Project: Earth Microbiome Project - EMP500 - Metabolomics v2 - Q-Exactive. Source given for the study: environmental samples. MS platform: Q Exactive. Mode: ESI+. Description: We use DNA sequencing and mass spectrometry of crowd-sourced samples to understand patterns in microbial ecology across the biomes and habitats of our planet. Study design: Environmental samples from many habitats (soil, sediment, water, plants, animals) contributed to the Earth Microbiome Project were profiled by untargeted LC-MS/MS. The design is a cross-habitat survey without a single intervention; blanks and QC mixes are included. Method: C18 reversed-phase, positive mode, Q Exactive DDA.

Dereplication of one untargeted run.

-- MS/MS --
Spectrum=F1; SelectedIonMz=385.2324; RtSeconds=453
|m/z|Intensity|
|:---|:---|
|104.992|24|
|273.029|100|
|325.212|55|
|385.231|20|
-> Not annotated.

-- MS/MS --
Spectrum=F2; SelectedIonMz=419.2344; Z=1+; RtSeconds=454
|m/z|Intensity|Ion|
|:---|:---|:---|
|57.070|26|C4H9+|
|90.977|8||
|251.047|100|C12H12O4P+|
|307.110|68|C16H20O4P+|
|363.172|61|C20H28O4P+ (loss of C4H8)|
|387.250|5||
-> Composition C24H36O4P+; not identified further. Likely class: Organic phosphoric acids and derivatives. Possibly formed in the source.

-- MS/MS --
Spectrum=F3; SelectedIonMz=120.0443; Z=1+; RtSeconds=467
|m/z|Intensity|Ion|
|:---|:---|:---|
|65.039|15|C5H5+ (loss of C2HNO)|
|92.049|91|C6H6N+ (loss of CO)|
|120.044|100|C7H6NO+ precursor|
-> Ion C7H6NO+, likely [M+H]+ of C7H5NO; structure open.
Possible structures for C7H5NO [M+H]+ (probability): 2-Hydroxybenzonitrile, N#Cc1ccccc1O (47%); 4-Hydroxybenzonitrile, N#Cc1ccc(O)cc1 (16%); Anthranil, c1ccc2nocc2c1 (4%); other (33%)

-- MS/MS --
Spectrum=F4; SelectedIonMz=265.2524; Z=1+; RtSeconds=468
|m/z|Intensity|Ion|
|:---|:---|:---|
|69.070|65|C5H9+|
|81.070|55|C6H9+|
|83.086|61|C6H11+|
|95.086|69|C7H11+|
|97.101|54|C7H13+|
|109.101|43|C8H13+|
|121.101|40|C9H13+|
|135.117|38|C10H15+|
|247.242|48|C18H31+ (loss of H2O)|
|265.253|100|C18H33O+ precursor|
-> Composition C18H33O+; not identified further.

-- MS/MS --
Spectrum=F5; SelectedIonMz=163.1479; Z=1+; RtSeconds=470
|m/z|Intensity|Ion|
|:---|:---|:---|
|69.070|11|C5H9+ (loss of C7H10)|
|79.054|17|C6H7+ (loss of C6H12)|
|81.070|34|C6H9+ (loss of C6H10)|
|83.086|9|C6H11+ (loss of C6H8)|
|93.070|40|C7H9+ (loss of C5H10)|
|95.085|31|C7H11+ (loss of C5H8)|
|107.085|67|C8H11+ (loss of C4H8)|
|121.101|48|C9H13+ (loss of C3H6)|
|135.117|13|C10H15+ (loss of C2H4)|
|163.148|100|C12H19+ precursor|
-> Composition C12H19+; not identified further. Possibly formed in the source.

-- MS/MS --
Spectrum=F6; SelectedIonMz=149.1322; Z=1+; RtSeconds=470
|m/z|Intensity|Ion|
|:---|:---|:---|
|67.055|9|C5H7+ (loss of C6H10)|
|69.070|10|C5H9+ (loss of C6H8)|
|79.054|18|C6H7+ (loss of C5H10)|
|81.070|31|C6H9+ (loss of C5H8)|
|93.070|63|C7H9+ (loss of C4H8)|
|95.086|6|C7H11+ (loss of C4H6)|
|105.033|9||
|107.085|54|C8H11+ (loss of C3H6)|
|121.101|28|C9H13+ (loss of C2H4)|
|149.132|100|C11H17+ precursor|
-> Composition C11H17+; not identified further.

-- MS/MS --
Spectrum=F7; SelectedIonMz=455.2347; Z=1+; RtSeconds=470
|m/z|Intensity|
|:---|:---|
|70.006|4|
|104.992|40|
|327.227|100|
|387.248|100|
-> Unknown.

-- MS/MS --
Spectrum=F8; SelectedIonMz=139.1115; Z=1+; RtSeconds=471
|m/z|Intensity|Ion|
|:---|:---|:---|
|55.055|37|C4H7+ (loss of C5H8O)|
|69.070|75|C5H9+ (loss of C4H6O)|
|79.054|22|C6H7+ (loss of C3H8O)|
|81.070|50|C6H9+ (loss of C3H6O)|
|83.049|32|C5H7O+ (loss of C4H8)|
|93.070|56|C7H9+ (loss of C2H6O)|
|95.085|58|C7H11+ (loss of C2H4O)|
|97.065|35|C6H9O+ (loss of C3H6)|
|121.101|45|C9H13+ (loss of H2O)|
|139.112|100|C9H15O+ precursor|
-> Composition C9H15O+; not identified further.

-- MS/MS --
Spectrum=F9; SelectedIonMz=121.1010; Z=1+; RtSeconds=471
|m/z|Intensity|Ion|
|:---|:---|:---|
|55.055|6|C4H7+ (loss of C5H6)|
|67.055|16|C5H7+ (loss of C4H6)|
|79.054|52|C6H7+ (loss of C3H6)|
|91.054|13|C7H7+ (loss of C2H6)|
|93.070|100|C7H9+ (loss of C2H4)|
|105.070|16|C8H9+ (loss of CH4)|
|121.101|72|C9H13+ precursor|
-> Composition C9H13+; not identified further.

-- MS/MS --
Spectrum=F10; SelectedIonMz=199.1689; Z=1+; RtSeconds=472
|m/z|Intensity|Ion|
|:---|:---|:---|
|55.055|68|C4H7+|
|57.070|37|C4H9+|
|69.070|100|C5H9+|
|81.070|39|C6H9+|
|83.086|97|C6H11+|
|95.086|29|C7H11+|
|97.101|72|C7H13+|
|107.086|48|C8H11+ (loss of C4H12O2)|
|121.101|35|C9H13+ (loss of C3H10O2)|
|163.148|76|C12H19+ (loss of 2 H2O)|
-> Composition C12H23O2+; not identified further.
Possible structures (probability): 5-Dodecanolide, CCCCCCCC1CCCC(=O)O1 as [M+H]+ (30%); 3-hydroxylauric acid, CCCCCCCCCC(O)CC(=O)O as [M+H-H2O]+ (3%); other (67%)

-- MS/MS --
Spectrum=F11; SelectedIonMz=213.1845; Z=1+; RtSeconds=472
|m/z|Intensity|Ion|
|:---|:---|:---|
|55.055|43|C4H7+|
|57.070|54|C4H9+|
|69.070|82|C5H9+|
|81.070|45|C6H9+|
|83.086|61|C6H11+|
|95.086|63|C7H11+|
|97.101|65|C7H13+|
|107.086|39|C8H11+|
|121.101|61||
|177.164|100|C13H21+ (loss of 2 H2O)|
-> Composition C13H25O2+; not identified further.
Possible structures (probability): 13-Hydroxytridecanoic acid, O=C(O)CCCCCCCCCCCCO as [M+H-H2O]+ (4%); delta-Tridecalactone, CCCCCCCCC1CCCC(=O)O1 as [M+H]+ (4%); 8-hydroxytridecanoic acid, CCCCCC(O)CCCCCCC(=O)O as [M+H-H2O]+ (3%); other (89%)

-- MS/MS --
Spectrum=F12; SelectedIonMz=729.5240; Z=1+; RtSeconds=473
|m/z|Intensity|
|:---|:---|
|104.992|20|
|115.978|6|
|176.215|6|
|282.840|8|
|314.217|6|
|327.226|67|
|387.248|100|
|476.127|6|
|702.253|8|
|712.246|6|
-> Unknown.
